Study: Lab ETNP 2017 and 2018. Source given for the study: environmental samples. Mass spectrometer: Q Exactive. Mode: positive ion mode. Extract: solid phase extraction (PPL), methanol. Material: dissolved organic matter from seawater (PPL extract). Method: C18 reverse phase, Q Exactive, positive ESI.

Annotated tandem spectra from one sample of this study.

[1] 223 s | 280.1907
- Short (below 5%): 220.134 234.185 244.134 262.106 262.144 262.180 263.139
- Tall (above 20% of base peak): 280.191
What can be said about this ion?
Composition C16H26NO3+; not identified further. (p = 0.92).
Annotated peaks: m/z 280.191 C16H26NO3+ (precursor); m/z 262.180 C16H24NO2+ (loss of H2O); m/z 234.185 C15H24NO+ (loss of CH2O2); m/z 220.134 C13H18NO2+ (loss of C3H8O)

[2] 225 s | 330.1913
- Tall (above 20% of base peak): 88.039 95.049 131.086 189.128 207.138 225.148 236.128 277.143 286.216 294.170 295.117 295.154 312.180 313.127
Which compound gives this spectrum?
C16H28NO6+; most likely C16H27NO6 as [M+H]+. No structure assigned. (p = 0.84).
Annotated peaks: m/z 312.180 C16H26NO5+ (loss of H2O); m/z 295.154 C16H23O5+ (loss of H2O + NH3); m/z 294.170 C16H24NO4+ (loss of 2 H2O); m/z 277.143 C16H21O4+ (loss of 2 H2O + NH3); m/z 236.128 C13H18NO3+ (loss of C3H10O3); m/z 225.148 C13H21O3+; m/z 207.138 C13H19O2+; m/z 189.128 C13H17O+; m/z 131.086 C10H11+; m/z 95.049 C6H7O+; m/z 88.039 C3H6NO2+

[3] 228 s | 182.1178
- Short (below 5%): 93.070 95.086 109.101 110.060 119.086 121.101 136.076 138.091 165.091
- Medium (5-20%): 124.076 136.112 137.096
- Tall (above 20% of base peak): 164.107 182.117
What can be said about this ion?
C10H16NO2+; most likely C10H15NO2 as [M+H]+. No structure assigned. (p = 0.87).
Annotated peaks: m/z 182.117 C10H16NO2+ (precursor); m/z 164.107 C10H14NO+ (loss of H2O); m/z 137.096 C9H13O+ (loss of CH3NO); m/z 136.112 C9H14N+ (loss of CH2O2); m/z 124.076 C7H10NO+ (loss of C3H6O); m/z 95.086 C7H11+ (loss of C3H5NO2)

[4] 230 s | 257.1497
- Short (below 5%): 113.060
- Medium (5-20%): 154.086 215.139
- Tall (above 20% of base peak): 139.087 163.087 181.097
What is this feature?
Best formula C12H20N2O4 as [M+H]+; not identified further.
Annotated peaks: m/z 215.139 C10H19N2O3+ (loss of C2H2O); m/z 181.097 C9H13N2O2+ (loss of C3H8O2); m/z 163.087 C9H11N2O+ (loss of C3H10O3); m/z 154.086 C8H12NO2+; m/z 139.087 C7H11N2O+

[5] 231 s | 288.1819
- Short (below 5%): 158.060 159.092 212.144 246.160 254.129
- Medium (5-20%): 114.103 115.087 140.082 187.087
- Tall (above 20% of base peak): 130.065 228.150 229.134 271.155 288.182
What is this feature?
C15H22N5O+; most likely C15H21N5O as [M+H]+. No structure assigned. Likely class: Indoles and derivatives. (p = 0.99).
Ranked candidates for C15H21N5O [M+H]+: NC(N)=NCCCCNC(=O)Cc1c[nH]c2ccccc12: 48%; something else: 52%
Annotated peaks: m/z 288.182 C15H22N5O+ (precursor); m/z 271.155 C15H19N4O+ (loss of NH3); m/z 246.160 C14H20N3O+ (loss of CH2N2); m/z 229.134 C14H17N2O+ (loss of CH5N3); m/z 228.150 C14H18N3+ (loss of CH4N2O); m/z 187.087 C11H11N2O+; m/z 159.092 C10H11N2+; m/z 158.060 C10H8NO+; m/z 140.082 C6H10N3O+; m/z 130.065 C9H8N+; m/z 115.087 C5H11N2O+; m/z 114.103 C5H12N3+

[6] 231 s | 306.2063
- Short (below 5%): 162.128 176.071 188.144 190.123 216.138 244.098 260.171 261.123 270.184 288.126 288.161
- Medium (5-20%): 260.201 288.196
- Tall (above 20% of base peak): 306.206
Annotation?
C18H28NO3+; most likely C18H27NO3 as [M+H]+. No structure assigned. (p = 0.90).
Annotated peaks: m/z 306.206 C18H28NO3+ (precursor); m/z 288.196 C18H26NO2+ (loss of H2O); m/z 270.184 C18H24NO+ (loss of 2 H2O); m/z 260.201 C17H26NO+ (loss of CH2O2); m/z 216.138 C14H18NO+ (loss of C4H10O2); m/z 190.123 C12H16NO+; m/z 188.144 C13H18N+; m/z 176.071 C10H10NO2+; m/z 162.128 C11H16N+

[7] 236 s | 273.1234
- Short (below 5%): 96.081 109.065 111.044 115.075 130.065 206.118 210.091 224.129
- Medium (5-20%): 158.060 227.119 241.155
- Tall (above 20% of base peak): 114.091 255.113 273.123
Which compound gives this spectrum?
Composition C15H17N2O3+; not identified further. (p = 1.00).
Annotated peaks: m/z 273.123 C15H17N2O3+ (precursor); m/z 255.113 C15H15N2O2+ (loss of H2O); m/z 227.119 C14H15N2O+ (loss of CH2O2); m/z 210.091 C14H12NO+ (loss of CH5NO2); m/z 158.060 C10H8NO+; m/z 130.065 C9H8N+; m/z 114.091 C6H12NO+; m/z 111.044 C6H7O2+

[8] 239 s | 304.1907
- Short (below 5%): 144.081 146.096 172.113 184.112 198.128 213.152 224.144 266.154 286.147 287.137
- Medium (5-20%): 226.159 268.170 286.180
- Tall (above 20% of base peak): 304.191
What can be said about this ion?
Composition C18H26NO3+; not identified further. (p = 0.99).
Annotated peaks: m/z 304.191 C18H26NO3+ (precursor); m/z 286.180 C18H24NO2+ (loss of H2O); m/z 268.170 C18H22NO+ (loss of 2 H2O); m/z 226.159 C16H20N+ (loss of C2H6O3); m/z 224.144 C16H18N+ (loss of C2H8O3); m/z 213.152 C15H19N+•; m/z 198.128 C14H16N+; m/z 184.112 C13H14N+; m/z 172.113 C12H14N+; m/z 146.096 C10H12N+; m/z 144.081 C10H10N+

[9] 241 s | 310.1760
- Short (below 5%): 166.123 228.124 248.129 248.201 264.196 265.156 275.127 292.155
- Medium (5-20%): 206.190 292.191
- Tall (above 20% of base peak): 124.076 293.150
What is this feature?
Best ion formula, uncertain: C15H24N3O4+. (p = 0.65).
Annotated peaks: m/z 293.150 C15H21N2O4+ (loss of NH3); m/z 206.190 C14H24N+; m/z 124.076 C7H10NO+

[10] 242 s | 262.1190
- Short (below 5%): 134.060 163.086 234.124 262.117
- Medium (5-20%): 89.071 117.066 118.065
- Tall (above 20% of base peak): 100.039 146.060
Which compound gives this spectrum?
C13H16N3O3+; most likely C13H15N3O3 as [M+H]+. No structure assigned. (p = 0.78).
Annotated peaks: m/z 262.117 C13H16N3O3+ (precursor); m/z 146.060 C9H8NO+; m/z 134.060 C8H8NO+; m/z 118.065 C8H8N+; m/z 117.066 C4H9N2O2+; m/z 100.039 C4H6NO2+; m/z 89.071 C3H9N2O+

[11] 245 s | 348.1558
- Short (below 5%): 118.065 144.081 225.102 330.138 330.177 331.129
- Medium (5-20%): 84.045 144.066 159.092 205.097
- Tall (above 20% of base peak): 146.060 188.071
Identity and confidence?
C17H22N3O5+; most likely C17H21N3O5 as [M+H]+. No structure assigned. Likely class: Carboxylic acids and derivatives. (p = 0.96).
Annotated peaks: m/z 205.097 C11H13N2O2+; m/z 188.071 C11H10NO2+; m/z 159.092 C10H11N2+; m/z 146.060 C9H8NO+; m/z 144.066 C6H10NO3+; m/z 84.045 C4H6NO+

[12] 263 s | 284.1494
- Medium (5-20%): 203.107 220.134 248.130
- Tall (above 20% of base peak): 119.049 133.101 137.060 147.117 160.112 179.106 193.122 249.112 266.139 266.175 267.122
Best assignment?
Composition C14H22NO5+; not identified further. (p = 0.99).
Annotated peaks: m/z 267.122 C14H19O5+ (loss of NH3); m/z 266.139 C14H20NO4+ (loss of H2O); m/z 249.112 C14H17O4+ (loss of H2O + NH3); m/z 220.134 C13H18NO2+ (loss of CH2O2 + H2O); m/z 203.107 C13H15O2+ (loss of CH7NO3); m/z 193.122 C12H17O2+ (loss of C2H5NO3); m/z 179.106 C11H15O2+; m/z 160.112 C11H14N+; m/z 147.117 C11H15+; m/z 137.060 C8H9O2+; m/z 133.101 C10H13+; m/z 119.049 C8H7O+

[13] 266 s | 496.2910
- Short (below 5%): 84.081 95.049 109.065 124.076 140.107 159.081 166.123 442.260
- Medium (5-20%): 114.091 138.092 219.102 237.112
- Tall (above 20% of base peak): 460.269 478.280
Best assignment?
Composition C26H42NO8+; not identified further. (p = 0.99).
Annotated peaks: m/z 478.280 C26H40NO7+ (loss of H2O); m/z 460.269 C26H38NO6+ (loss of 2 H2O); m/z 237.112 C13H17O4+; m/z 219.102 C13H15O3+; m/z 138.092 C8H12NO+; m/z 114.091 C6H12NO+

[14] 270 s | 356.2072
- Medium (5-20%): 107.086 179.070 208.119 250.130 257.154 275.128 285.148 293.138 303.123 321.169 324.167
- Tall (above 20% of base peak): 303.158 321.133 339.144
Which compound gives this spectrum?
C18H30NO6+; most likely C18H26O6 as [M+NH4]+. No structure assigned. (p = 0.97).
Annotated peaks: m/z 321.169 C18H25O5+ (loss of H2O + NH3); m/z 303.158 C18H23O4+ (loss of 2 H2O + NH3); m/z 293.138 C16H21O5+ (loss of C2H9NO); m/z 285.148 C18H21O3+ (loss of H9NO3); m/z 275.128 C16H19O4+ (loss of C2H11NO2); m/z 257.154 C17H21O2+ (loss of CH9NO4); m/z 179.070 C10H11O3+; m/z 107.086 C8H11+

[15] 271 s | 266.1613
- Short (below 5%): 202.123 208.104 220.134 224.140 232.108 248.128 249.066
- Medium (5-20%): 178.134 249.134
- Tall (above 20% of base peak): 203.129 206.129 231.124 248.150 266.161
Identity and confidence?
C12H20N5O2+; most likely C12H19N5O2 as [M+H]+. No structure assigned. (p = 0.76).
Annotated peaks: m/z 266.161 C12H20N5O2+ (precursor); m/z 249.134 C12H17N4O2+ (loss of NH3); m/z 248.150 C12H18N5O+ (loss of H2O); m/z 231.124 C12H15N4O+ (loss of H2O + NH3); m/z 206.129 C11H16N3O+ (loss of CH4N2O); m/z 203.129 C11H15N4+ (loss of CH5NO2); m/z 178.134 C10H16N3+ (loss of C2H4N2O2)

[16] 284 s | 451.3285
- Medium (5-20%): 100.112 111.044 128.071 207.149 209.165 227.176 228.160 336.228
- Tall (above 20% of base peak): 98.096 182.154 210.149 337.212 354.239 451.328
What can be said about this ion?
C24H43N4O4+; most likely C24H42N4O4 as [M+H]+. No structure assigned. Likely class: Lactams. (p = 0.85).
Ranked candidates for C24H42N4O4 [M+H]+: O=C1CCCCC(=O)NCCCCCCNC(=O)CCCCC(=O)NCCCCC=CN1 (in silico): 15%; something else: 85%
Annotated peaks: m/z 451.328 C24H43N4O4+ (precursor); m/z 354.239 C18H32N3O4+ (loss of C6H11N); m/z 337.212 C18H29N2O4+; m/z 336.228 C18H30N3O3+; m/z 228.160 C12H22NO3+; m/z 227.176 C12H23N2O2+; m/z 210.149 C12H20NO2+; m/z 209.165 C12H21N2O+; m/z 207.149 C12H19N2O+; m/z 182.154 C11H20NO+; m/z 128.071 C6H10NO2+; m/z 111.044 C6H7O2+; m/z 100.112 C6H14N+; m/z 98.096 C6H12N+

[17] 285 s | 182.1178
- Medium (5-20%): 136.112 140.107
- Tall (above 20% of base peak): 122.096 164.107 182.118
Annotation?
C10H16NO2+; most likely C10H15NO2 as [M+H]+. No structure assigned. (p = 0.91).
Annotated peaks: m/z 182.118 C10H16NO2+ (precursor); m/z 164.107 C10H14NO+ (loss of H2O); m/z 140.107 C8H14NO+ (loss of C2H2O); m/z 136.112 C9H14N+ (loss of CH2O2); m/z 122.096 C8H12N+ (loss of C2H4O2)

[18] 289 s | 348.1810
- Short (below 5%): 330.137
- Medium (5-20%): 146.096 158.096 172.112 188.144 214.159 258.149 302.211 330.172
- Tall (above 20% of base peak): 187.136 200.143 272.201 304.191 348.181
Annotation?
Best ion formula, uncertain: C19H26NO5+. (p = 0.71).
Annotated peaks: m/z 348.181 C19H26NO5+ (precursor); m/z 304.191 C18H26NO3+ (loss of CO2); m/z 258.149 C16H20NO2+ (loss of C3H6O3); m/z 214.159 C15H20N+; m/z 200.143 C14H18N+; m/z 188.144 C13H18N+; m/z 187.136 C13H17N+•; m/z 172.112 C12H14N+; m/z 158.096 C11H12N+; m/z 146.096 C10H12N+

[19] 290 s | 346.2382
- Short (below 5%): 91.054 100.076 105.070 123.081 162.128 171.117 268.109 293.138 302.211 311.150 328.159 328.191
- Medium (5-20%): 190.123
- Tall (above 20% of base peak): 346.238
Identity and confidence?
Composition C21H32NO3+; not identified further. (p = 0.99).
Annotated peaks: m/z 346.238 C21H32NO3+ (precursor); m/z 302.211 C19H28NO2+ (loss of C2H4O); m/z 190.123 C12H16NO+; m/z 171.117 C13H15+; m/z 162.128 C11H16N+; m/z 123.081 C8H11O+; m/z 105.070 C8H9+; m/z 100.076 C5H10NO+; m/z 91.054 C7H7+

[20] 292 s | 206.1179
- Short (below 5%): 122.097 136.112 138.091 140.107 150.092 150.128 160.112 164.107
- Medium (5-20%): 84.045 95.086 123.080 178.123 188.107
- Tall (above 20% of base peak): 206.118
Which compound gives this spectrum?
Composition C12H16NO2+; not identified further. (p = 0.99).
Annotated peaks: m/z 206.118 C12H16NO2+ (precursor); m/z 188.107 C12H14NO+ (loss of H2O); m/z 178.123 C11H16NO+ (loss of CO); m/z 164.107 C10H14NO+ (loss of C2H2O); m/z 160.112 C11H14N+ (loss of CH2O2); m/z 150.128 C10H16N+ (loss of C2O2); m/z 150.092 C9H12NO+ (loss of C3H4O); m/z 140.107 C8H14NO+ (loss of C4H2O); m/z 138.091 C8H12NO+ (loss of C4H4O); m/z 136.112 C9H14N+ (loss of C3H2O2); m/z 123.080 C8H11O+ (loss of C4H5NO); m/z 122.097 C8H12N+ (loss of C4H4O2); m/z 95.086 C7H11+; m/z 84.045 C4H6NO+

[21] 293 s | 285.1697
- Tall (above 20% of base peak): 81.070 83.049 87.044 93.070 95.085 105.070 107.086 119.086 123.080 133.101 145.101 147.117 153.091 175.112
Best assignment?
C15H25O5+; most likely C15H24O5 as [M+H]+. No structure assigned. (p = 0.94).
Annotated peaks: m/z 175.112 C12H15O+; m/z 153.091 C9H13O2+; m/z 147.117 C11H15+; m/z 145.101 C11H13+; m/z 133.101 C10H13+; m/z 123.080 C8H11O+; m/z 119.086 C9H11+; m/z 107.086 C8H11+; m/z 105.070 C8H9+; m/z 95.085 C7H11+; m/z 93.070 C7H9+; m/z 87.044 C4H7O2+; m/z 83.049 C5H7O+; m/z 81.070 C6H9+

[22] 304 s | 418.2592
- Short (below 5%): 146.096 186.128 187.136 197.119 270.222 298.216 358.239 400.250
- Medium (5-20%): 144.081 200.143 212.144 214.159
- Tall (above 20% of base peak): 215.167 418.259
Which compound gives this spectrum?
C24H36NO5+; most likely C24H35NO5 as [M+H]+. No structure assigned. (p = 0.78).
Annotated peaks: m/z 418.259 C24H36NO5+ (precursor); m/z 358.239 C22H32NO3+ (loss of C2H4O2); m/z 298.216 C20H28NO+; m/z 270.222 C19H28N+; m/z 215.167 C15H21N+•; m/z 214.159 C15H20N+; m/z 212.144 C15H18N+; m/z 200.143 C14H18N+; m/z 186.128 C13H16N+; m/z 146.096 C10H12N+; m/z 144.081 C10H10N+

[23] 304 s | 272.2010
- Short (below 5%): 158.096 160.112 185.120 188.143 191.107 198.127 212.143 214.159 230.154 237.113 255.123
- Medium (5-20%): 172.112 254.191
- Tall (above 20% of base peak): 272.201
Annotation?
C18H26NO+; most likely C18H25NO as [M+H]+. No structure assigned. (p = 0.91).
Annotated peaks: m/z 272.201 C18H26NO+ (precursor); m/z 254.191 C18H24N+ (loss of H2O); m/z 230.154 C15H20NO+ (loss of C3H6); m/z 214.159 C15H20N+ (loss of C3H6O); m/z 212.143 C15H18N+ (loss of C3H8O); m/z 198.127 C14H16N+ (loss of C4H10O); m/z 188.143 C13H18N+ (loss of C5H8O); m/z 185.120 C13H15N+•; m/z 172.112 C12H14N+; m/z 160.112 C11H14N+; m/z 158.096 C11H12N+

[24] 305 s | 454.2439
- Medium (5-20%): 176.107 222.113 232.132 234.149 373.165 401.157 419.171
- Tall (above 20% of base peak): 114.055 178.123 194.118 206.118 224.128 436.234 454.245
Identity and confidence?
Composition C23H36NO8+; not identified further. (p = 0.93).
Annotated peaks: m/z 454.245 C23H36NO8+ (precursor); m/z 436.234 C23H34NO7+ (loss of H2O); m/z 373.165 C21H25O6+ (loss of C2H11NO2); m/z 234.149 C14H20NO2+; m/z 224.128 C12H18NO3+; m/z 222.113 C12H16NO3+; m/z 206.118 C12H16NO2+; m/z 194.118 C11H16NO2+; m/z 178.123 C11H16NO+; m/z 176.107 C11H14NO+; m/z 114.055 C5H8NO2+

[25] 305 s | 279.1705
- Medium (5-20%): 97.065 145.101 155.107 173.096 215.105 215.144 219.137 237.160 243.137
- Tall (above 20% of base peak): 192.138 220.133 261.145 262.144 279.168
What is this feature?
Composition C15H23N2O3+; not identified further. (p = 0.98).
Annotated peaks: m/z 279.168 C15H23N2O3+ (precursor); m/z 262.144 C15H20NO3+ (loss of NH3); m/z 237.160 C13H21N2O2+ (loss of C2H2O); m/z 220.133 C13H18NO2+ (loss of C2H5NO); m/z 219.137 C14H19O2+ (loss of CH4N2O); m/z 192.138 C12H18NO+ (loss of C3H5NO2); m/z 173.096 C12H13O+; m/z 155.107 C9H15O2+; m/z 145.101 C11H13+; m/z 97.065 C6H9O+

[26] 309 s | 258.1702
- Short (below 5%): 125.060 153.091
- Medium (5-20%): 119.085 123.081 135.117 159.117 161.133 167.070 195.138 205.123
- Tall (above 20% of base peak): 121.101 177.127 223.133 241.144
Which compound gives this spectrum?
C13H24NO4+; most likely C13H20O4 as [M+NH4]+. No structure assigned. (p = 0.99).
Annotated peaks: m/z 241.144 C13H21O4+ (loss of NH3); m/z 223.133 C13H19O3+ (loss of H2O + NH3); m/z 205.123 C13H17O2+ (loss of 2 H2O + NH3); m/z 195.138 C12H19O2+ (loss of CH5NO2); m/z 177.127 C12H17O+ (loss of CH7NO3); m/z 161.133 C12H17+ (loss of CH7NO4); m/z 159.117 C12H15+ (loss of CH9NO4); m/z 153.091 C9H13O2+; m/z 135.117 C10H15+; m/z 125.060 C7H9O2+; m/z 123.081 C8H11O+; m/z 121.101 C9H13+; m/z 119.085 C9H11+

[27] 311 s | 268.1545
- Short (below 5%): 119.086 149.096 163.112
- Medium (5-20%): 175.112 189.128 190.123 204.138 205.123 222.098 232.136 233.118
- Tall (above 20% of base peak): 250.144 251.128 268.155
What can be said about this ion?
Level 3: related to the [M+H]+ ion of Cycloheximide, CC1CC(C)C(=O)C(C(O)CC2CC(=O)N=C(O)C2)C1, with -CH2 (-14.0157 Da). That gives C14H21NO4 ([M+H]+). Treat the relationship as a lead only.
Annotated peaks: m/z 268.155 C14H22NO4+ (precursor); m/z 251.128 C14H19O4+ (loss of NH3); m/z 250.144 C14H20NO3+ (loss of H2O); m/z 233.118 C14H17O3+ (loss of H2O + NH3); m/z 205.123 C13H17O2+ (loss of CH5NO2); m/z 204.138 C13H18NO+ (loss of CH2O2 + H2O); m/z 190.123 C12H16NO+ (loss of C2H6O3); m/z 189.128 C13H17O+ (loss of CH5NO3); m/z 163.112 C11H15O+; m/z 149.096 C10H13O+; m/z 119.086 C9H11+

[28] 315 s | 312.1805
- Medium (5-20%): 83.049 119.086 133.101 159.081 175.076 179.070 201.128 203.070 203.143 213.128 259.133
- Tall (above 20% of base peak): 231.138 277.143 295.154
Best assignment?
C16H26NO5+; most likely C16H22O5 as [M+NH4]+. No structure assigned. (p = 0.99).
Annotated peaks: m/z 295.154 C16H23O5+ (loss of NH3); m/z 277.143 C16H21O4+ (loss of H2O + NH3); m/z 259.133 C16H19O3+ (loss of 2 H2O + NH3); m/z 231.138 C15H19O2+ (loss of CH7NO3); m/z 213.128 C15H17O+ (loss of CH9NO4); m/z 203.143 C14H19O+; m/z 201.128 C14H17O+; m/z 179.070 C10H11O3+; m/z 159.081 C11H11O+; m/z 133.101 C10H13+; m/z 119.086 C9H11+; m/z 83.049 C5H7O+

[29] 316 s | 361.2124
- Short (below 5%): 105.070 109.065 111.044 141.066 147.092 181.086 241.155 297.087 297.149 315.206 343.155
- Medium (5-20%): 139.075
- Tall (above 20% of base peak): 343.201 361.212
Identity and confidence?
Composition C20H29N2O4+; not identified further. (p = 0.98).
Annotated peaks: m/z 361.212 C20H29N2O4+ (precursor); m/z 343.201 C20H27N2O3+ (loss of H2O); m/z 315.206 C19H27N2O2+ (loss of CH2O2); m/z 297.149 C19H21O3+ (loss of CH8N2O); m/z 241.155 C12H21N2O3+; m/z 181.086 C10H13O3+; m/z 147.092 C9H11N2+; m/z 141.066 C6H9N2O2+; m/z 139.075 C8H11O2+; m/z 111.044 C6H7O2+; m/z 109.065 C7H9O+; m/z 105.070 C8H9+

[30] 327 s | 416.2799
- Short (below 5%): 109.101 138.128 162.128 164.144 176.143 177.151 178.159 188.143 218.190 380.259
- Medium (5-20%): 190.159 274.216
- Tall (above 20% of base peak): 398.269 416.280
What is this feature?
C25H38NO4+; most likely C25H37NO4 as [M+H]+. No structure assigned. (p = 0.79).
Ranked candidates for C25H37NO4 [M+H]+: Phomacin C, CC1=CC2C=C(C)C(C)C3C(CC(C)C)NC(=O)C23C(=O)C=CC(O)CC(CO)C1: 9%; Cytochrysin B, CC1=CC2C=C(C)C(C)C3C(CC(C)C)NC(=O)C23OC(=O)C=CC(O)CC(C)C1: 4%; something else: 87%
Annotated peaks: m/z 416.280 C25H38NO4+ (precursor); m/z 398.269 C25H36NO3+ (loss of H2O); m/z 380.259 C25H34NO2+ (loss of 2 H2O); m/z 274.216 C18H28NO+; m/z 218.190 C15H24N+; m/z 190.159 C13H20N+; m/z 188.143 C13H18N+; m/z 178.159 C12H20N+; m/z 177.151 C12H19N+•; m/z 176.143 C12H18N+; m/z 164.144 C11H18N+; m/z 162.128 C11H16N+; m/z 138.128 C9H16N+; m/z 109.101 C8H13+

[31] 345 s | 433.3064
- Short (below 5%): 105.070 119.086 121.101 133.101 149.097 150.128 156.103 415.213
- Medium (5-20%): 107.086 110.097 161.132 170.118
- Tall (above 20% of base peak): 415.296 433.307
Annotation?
Best ion formula, uncertain: C25H41N2O4+. (p = 0.89).
Annotated peaks: m/z 433.307 C25H41N2O4+ (precursor); m/z 415.296 C25H39N2O3+ (loss of H2O); m/z 170.118 C9H16NO2+; m/z 161.132 C12H17+; m/z 156.103 C8H14NO2+; m/z 150.128 C10H16N+; m/z 149.097 C10H13O+; m/z 133.101 C10H13+; m/z 121.101 C9H13+; m/z 119.086 C9H11+; m/z 110.097 C7H12N+; m/z 107.086 C8H11+; m/z 105.070 C8H9+

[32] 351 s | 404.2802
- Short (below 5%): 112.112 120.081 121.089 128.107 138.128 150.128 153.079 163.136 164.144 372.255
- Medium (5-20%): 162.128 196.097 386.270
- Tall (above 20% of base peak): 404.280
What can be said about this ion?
Best ion formula, uncertain: C24H38NO4+. (p = 0.72).
Annotated peaks: m/z 404.280 C24H38NO4+ (precursor); m/z 386.270 C24H36NO3+ (loss of H2O); m/z 372.255 C23H34NO3+ (loss of CH4O); m/z 196.097 C10H14NO3+; m/z 164.144 C11H18N+; m/z 163.136 C11H17N+•; m/z 162.128 C11H16N+; m/z 153.079 C8H11NO2+•; m/z 150.128 C10H16N+; m/z 138.128 C9H16N+; m/z 128.107 C7H14NO+; m/z 121.089 C8H11N+•; m/z 120.081 C8H10N+; m/z 112.112 C7H14N+

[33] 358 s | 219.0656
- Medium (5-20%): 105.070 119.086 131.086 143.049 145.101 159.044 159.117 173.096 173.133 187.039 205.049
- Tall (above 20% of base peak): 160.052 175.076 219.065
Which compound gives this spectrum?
Composition C12H11O4+; not identified further. (p = 1.00).
Annotated peaks: m/z 219.065 C12H11O4+ (precursor); m/z 205.049 C11H9O4+ (loss of CH2); m/z 187.039 C11H7O3+ (loss of CH4O); m/z 175.076 C11H11O2+ (loss of CO2); m/z 160.052 C10H8O2+•; m/z 159.044 C10H7O2+ (loss of C2H4O2); m/z 143.049 C10H7O+ (loss of C2H4O3); m/z 131.086 C10H11+ (loss of C2O4); m/z 119.086 C9H11+ (loss of C3O4); m/z 105.070 C8H9+
